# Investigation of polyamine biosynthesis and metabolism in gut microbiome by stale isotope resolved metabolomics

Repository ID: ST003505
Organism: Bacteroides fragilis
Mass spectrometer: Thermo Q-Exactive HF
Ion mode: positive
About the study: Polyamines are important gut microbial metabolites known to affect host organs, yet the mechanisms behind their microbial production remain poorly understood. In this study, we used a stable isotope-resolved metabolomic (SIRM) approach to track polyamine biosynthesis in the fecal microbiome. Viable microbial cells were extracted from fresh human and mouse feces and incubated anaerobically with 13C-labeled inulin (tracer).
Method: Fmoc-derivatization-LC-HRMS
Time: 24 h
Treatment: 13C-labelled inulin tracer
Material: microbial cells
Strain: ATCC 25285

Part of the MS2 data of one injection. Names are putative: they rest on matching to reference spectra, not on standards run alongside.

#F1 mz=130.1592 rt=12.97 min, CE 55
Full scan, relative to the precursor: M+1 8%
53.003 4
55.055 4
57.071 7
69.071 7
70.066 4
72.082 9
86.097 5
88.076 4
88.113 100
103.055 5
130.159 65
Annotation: Fragment formulas: 88.113 C5H14N+, 86.097 C5H12N+, 72.082 C4H10N+, 69.071 C5H9+, 57.071 C4H9+. Ion formula C8H20N+; adduct and structure open. Class: Organonitrogen compounds.

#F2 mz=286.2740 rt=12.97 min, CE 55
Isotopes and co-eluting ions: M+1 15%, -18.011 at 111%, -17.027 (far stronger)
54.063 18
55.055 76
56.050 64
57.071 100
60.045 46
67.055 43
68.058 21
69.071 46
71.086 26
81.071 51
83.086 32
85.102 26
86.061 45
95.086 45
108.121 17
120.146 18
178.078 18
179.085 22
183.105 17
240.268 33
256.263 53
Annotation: Ion formula C17H36NO2+; adduct and structure open.

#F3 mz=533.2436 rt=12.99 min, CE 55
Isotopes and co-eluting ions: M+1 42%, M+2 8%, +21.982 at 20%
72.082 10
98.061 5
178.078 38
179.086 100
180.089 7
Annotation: Ion formula C34H33N2O4+; adduct and structure open.

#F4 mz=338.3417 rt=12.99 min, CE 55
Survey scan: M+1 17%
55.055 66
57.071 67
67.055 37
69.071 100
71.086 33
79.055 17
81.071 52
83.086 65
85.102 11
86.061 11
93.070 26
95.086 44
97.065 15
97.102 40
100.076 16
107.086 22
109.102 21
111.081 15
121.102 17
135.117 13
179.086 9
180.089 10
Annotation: Fragments: 69.071 C5H9+, 57.071 C4H9+, 55.055 C4H7+. Lipid FA 22:1 amide (C22H43NO, [M+H]+), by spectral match. Double-bond position and branching are not determined. Belongs to fatty acid amide.

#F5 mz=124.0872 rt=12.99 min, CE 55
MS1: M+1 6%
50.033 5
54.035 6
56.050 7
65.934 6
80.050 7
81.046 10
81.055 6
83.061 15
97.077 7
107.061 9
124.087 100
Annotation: Ion formula C6H10N3+; adduct and structure open.

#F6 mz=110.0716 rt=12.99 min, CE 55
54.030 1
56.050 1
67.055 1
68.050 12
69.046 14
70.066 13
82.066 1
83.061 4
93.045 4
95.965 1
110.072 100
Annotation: Ion formula C5H8N3+; adduct and structure open.

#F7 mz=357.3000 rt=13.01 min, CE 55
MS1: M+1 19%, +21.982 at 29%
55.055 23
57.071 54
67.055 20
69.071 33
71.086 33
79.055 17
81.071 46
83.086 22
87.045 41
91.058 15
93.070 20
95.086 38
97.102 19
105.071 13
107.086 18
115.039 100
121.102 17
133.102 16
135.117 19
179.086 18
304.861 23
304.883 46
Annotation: Ion C21H41O4+, likely [M+H]+ of C21H40O4; structure open.

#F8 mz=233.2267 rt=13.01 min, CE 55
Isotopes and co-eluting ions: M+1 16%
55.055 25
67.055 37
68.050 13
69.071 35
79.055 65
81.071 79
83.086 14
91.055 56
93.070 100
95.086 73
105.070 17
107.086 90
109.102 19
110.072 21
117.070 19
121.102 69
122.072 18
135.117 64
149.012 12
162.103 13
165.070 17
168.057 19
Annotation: Ion formula C17H29+; adduct and structure open.

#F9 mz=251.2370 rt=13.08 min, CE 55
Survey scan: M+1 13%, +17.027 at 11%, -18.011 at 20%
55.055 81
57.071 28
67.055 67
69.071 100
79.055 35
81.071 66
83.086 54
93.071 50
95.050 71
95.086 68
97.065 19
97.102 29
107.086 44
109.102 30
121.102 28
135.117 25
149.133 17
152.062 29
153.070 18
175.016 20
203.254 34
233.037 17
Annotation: Fragment formulas: 69.071 C5H9+, 55.055 C4H7+. Ion formula C17H31O+; adduct and structure open.

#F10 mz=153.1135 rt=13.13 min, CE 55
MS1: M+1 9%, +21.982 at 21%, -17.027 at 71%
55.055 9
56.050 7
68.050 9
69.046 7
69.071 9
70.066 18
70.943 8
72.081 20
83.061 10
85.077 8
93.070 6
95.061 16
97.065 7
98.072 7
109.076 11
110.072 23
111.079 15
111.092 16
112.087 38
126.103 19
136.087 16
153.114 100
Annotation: Assigned ions: 126.103 C6H12N3+, 112.087 C5H10N3+, 110.072 C5H8N3+, 72.081 C4H10N+. Ion formula C7H13N4+; adduct and structure open.

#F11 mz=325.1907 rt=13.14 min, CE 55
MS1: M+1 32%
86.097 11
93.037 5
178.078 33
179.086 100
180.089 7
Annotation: Ion formula C20H25N2O2+; adduct and structure open. Class: Fluorenes.

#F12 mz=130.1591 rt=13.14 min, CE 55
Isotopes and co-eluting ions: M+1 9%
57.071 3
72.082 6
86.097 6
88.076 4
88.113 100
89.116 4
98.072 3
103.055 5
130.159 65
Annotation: Ion formula C8H20N+; adduct and structure open.

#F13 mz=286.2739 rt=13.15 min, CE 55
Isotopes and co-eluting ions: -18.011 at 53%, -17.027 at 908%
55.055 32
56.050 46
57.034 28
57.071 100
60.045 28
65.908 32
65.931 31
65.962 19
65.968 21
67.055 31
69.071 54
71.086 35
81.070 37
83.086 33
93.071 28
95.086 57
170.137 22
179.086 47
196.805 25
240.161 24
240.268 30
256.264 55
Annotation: Ion formula C17H36NO2+; adduct and structure open.

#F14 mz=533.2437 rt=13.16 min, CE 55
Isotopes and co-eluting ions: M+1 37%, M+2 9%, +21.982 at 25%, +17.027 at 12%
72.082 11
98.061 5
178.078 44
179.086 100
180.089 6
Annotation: Ion C34H33N2O4+, likely [M+H]+ of C34H32N2O4; structure open.
Possible structures for C34H32N2O4 [M+H]+ (probability): O=C(NCCCCNC(=O)OCC1c2ccccc2-c2ccccc21)OCC1c2ccccc2-c2ccccc21 (in silico): 0.23 | something else: 0.77

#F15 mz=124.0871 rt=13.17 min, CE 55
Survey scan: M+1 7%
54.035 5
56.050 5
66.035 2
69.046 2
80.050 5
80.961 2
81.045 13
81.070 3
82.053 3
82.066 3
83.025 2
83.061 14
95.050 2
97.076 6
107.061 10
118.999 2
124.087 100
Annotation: Main product ions: 107.061 C6H7N2+, 83.061 C4H7N2+, 81.045 C4H5N2+. Ion formula C6H10N3+; adduct and structure open.

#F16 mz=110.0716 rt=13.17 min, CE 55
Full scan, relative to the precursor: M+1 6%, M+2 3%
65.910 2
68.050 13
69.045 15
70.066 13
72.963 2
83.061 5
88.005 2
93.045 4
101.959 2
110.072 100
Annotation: Fragment formulas: 93.045 C5H5N2+, 83.061 C4H7N2+, 70.066 C4H8N+, 69.045 C3H5N2+, 68.050 C4H6N+. Ion formula C5H8N3+; adduct and structure open.

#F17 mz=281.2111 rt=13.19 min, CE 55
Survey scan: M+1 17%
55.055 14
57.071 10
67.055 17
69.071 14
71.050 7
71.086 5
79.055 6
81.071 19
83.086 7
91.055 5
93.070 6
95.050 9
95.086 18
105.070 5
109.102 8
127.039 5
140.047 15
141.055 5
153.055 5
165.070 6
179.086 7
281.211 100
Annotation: Peaks explained: 95.086 C7H11+, 81.071 C6H9+, 69.071 C5H9+, 67.055 C5H7+. Ion C17H29O3+, likely [M+H]+ of C17H28O3; structure open.

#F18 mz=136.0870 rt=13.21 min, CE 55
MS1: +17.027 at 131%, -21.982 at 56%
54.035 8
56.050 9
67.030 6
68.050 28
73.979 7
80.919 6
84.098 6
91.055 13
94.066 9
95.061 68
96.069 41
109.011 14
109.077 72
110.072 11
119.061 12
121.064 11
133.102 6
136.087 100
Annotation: Ion formula C7H10N3+; adduct and structure open.

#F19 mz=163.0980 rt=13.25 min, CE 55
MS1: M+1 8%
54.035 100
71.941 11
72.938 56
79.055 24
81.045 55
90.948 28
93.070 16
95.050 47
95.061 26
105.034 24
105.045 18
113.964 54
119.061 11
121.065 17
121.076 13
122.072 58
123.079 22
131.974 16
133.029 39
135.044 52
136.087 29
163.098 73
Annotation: Ion formula C8H11N4+; adduct and structure open.

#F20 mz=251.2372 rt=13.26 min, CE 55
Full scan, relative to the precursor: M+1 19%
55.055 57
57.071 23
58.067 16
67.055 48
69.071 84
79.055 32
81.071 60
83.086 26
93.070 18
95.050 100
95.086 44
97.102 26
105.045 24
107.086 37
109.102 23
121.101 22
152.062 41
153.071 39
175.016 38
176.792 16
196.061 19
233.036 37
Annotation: Ion formula C17H31O+; adduct and structure open.

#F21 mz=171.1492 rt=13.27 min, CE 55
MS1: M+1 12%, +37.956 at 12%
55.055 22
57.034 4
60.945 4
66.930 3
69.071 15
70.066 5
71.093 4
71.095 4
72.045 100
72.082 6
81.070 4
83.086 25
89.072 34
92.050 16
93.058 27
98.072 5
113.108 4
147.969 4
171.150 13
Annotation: Main product ions: 92.050 C6H6N+, 89.072 C3H9N2O+, 83.086 C6H11+, 72.045 C3H6NO+, 69.071 C5H9+, 55.055 C4H7+. Ion C9H19N2O+, likely [M+H]+ of C9H18N2O; structure open.
Possible structures for C9H18N2O [M+H]+ (probability): 3-Cyclohexyl-1,1-dimethylurea, CN(C)C(=O)NC1CCCCC1: 0.17 | something else: 0.83

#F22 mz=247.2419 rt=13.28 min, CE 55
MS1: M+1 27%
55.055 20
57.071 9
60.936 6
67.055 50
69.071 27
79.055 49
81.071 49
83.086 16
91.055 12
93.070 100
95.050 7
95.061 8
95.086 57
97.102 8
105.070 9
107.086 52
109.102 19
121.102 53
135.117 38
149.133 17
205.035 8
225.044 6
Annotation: Ion formula C18H31+; adduct and structure open.

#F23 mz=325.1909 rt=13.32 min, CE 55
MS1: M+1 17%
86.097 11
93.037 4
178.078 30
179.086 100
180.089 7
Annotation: Ion formula C20H25N2O2+; adduct and structure open.

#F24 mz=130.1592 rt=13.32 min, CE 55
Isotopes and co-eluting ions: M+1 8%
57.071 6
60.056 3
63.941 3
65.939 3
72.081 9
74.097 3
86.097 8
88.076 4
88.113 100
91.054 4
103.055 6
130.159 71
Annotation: Ion formula C8H20N+; adduct and structure open. Class: Organonitrogen compounds. May be an in-source fragment.

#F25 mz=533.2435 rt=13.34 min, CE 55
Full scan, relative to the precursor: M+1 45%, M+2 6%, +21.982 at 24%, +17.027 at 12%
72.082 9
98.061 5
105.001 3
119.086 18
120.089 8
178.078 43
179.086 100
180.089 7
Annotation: Fragments: 179.086 C14H11+, 119.086 C9H11+, 72.082 C4H10N+. Ion C34H33N2O4+, likely [M+H]+ of C34H32N2O4; structure open.
Possible structures for C34H32N2O4 [M+H]+ (probability): O=C(NCCCCNC(=O)OCC1c2ccccc2-c2ccccc21)OCC1c2ccccc2-c2ccccc21 (in silico): 0.23 | something else: 0.77
